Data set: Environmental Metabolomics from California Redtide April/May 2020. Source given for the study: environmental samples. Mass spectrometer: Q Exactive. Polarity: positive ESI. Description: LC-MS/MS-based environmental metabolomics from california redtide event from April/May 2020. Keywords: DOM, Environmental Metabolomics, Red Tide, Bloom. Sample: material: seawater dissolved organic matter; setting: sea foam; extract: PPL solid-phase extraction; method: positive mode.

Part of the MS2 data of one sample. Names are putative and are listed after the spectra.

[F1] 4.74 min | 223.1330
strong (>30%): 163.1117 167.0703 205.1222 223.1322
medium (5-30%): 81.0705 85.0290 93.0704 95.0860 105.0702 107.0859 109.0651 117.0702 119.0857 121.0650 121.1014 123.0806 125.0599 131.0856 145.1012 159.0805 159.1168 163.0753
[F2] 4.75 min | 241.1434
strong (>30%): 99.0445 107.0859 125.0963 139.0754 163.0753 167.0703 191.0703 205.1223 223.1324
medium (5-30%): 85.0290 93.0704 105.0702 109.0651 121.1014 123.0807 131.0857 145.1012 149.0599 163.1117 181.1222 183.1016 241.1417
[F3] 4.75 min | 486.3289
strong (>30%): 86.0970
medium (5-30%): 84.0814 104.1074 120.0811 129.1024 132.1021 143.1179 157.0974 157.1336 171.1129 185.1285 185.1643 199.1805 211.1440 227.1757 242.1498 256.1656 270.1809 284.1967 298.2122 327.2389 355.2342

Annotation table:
F1 (223.1330): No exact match. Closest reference: 2-(6-hydroxy-6-methyloctyl)-2H-furan-5-one, CCC(C)(O)CCCCCC1C=CC(=O)O1 ([M+H-H2O]+ 209.1536), shifted by +13.9793 (+O -H2). That gives C13H19O3+. The link is tentative. Co-elutes with F2, which gives this ion as a fragment: possibly formed in the source.
Peak formulas, by exact mass: 223.1322 C13H19O3+ precursor; 205.1222 C13H17O2+ loss of H2O; 167.0703 C9H11O3+ loss of C4H8; 163.1117 C11H15O+ loss of C2H4O2; 163.0753 C10H11O2+ loss of C3H8O; 159.0805 C11H11O+ loss of C2H8O2; 125.0599 C7H9O2+ loss of C6H10O; 121.0650 C8H9O+; 119.0857 C9H11+; 117.0702 C9H9+; 109.0651 C7H9O+; 107.0859 C8H11+; 105.0702 C8H9+; 95.0860 C7H11+; 93.0704 C7H9+; 81.0705 C6H9+
F2 (241.1434): Ion C13H21O4+, likely [M+H]+ of C13H20O4; structure open. Confidence 0.80.
Peak formulas, by exact mass: 241.1417 C13H21O4+ precursor; 223.1324 C13H19O3+ loss of H2O; 205.1223 C13H17O2+ loss of 2 H2O; 183.1016 C10H15O3+ loss of C3H6O; 181.1222 C11H17O2+ loss of C2H4O2; 167.0703 C9H11O3+ loss of C4H10O; 163.1117 C11H15O+ loss of C2H6O3; 163.0753 C10H11O2+ loss of C3H10O2; 139.0754 C8H11O2+; 125.0963 C8H13O+; 109.0651 C7H9O+; 107.0859 C8H11+; 105.0702 C8H9+; 99.0445 C5H7O2+; 93.0704 C7H9+; 85.0290 C4H5O2+
F3 (486.3289): Ion C23H44N5O6+, likely [M+H]+ of C23H43N5O6; structure open. Confidence 0.92.
Peak formulas, by exact mass: 355.2342 C17H31N4O4+; 327.2389 C16H31N4O3+; 298.2122 C15H28N3O3+; 284.1967 C14H26N3O3+; 270.1809 C13H24N3O3+; 256.1656 C12H22N3O3+; 242.1498 C11H20N3O3+; 227.1757 C12H23N2O2+; 211.1440 C11H19N2O2+; 199.1805 C11H23N2O+; 185.1643 C10H21N2O+; 185.1285 C9H17N2O2+; 171.1129 C8H15N2O2+; 157.1336 C8H17N2O+; 157.0974 C7H13N2O2+; 143.1179 C7H15N2O+; 132.1021 C6H14NO2+; 129.1024 C6H13N2O+; 120.0811 C8H10N+; 104.1074 C5H14NO+; 86.0970 C5H12N+; 84.0814 C5H10N+
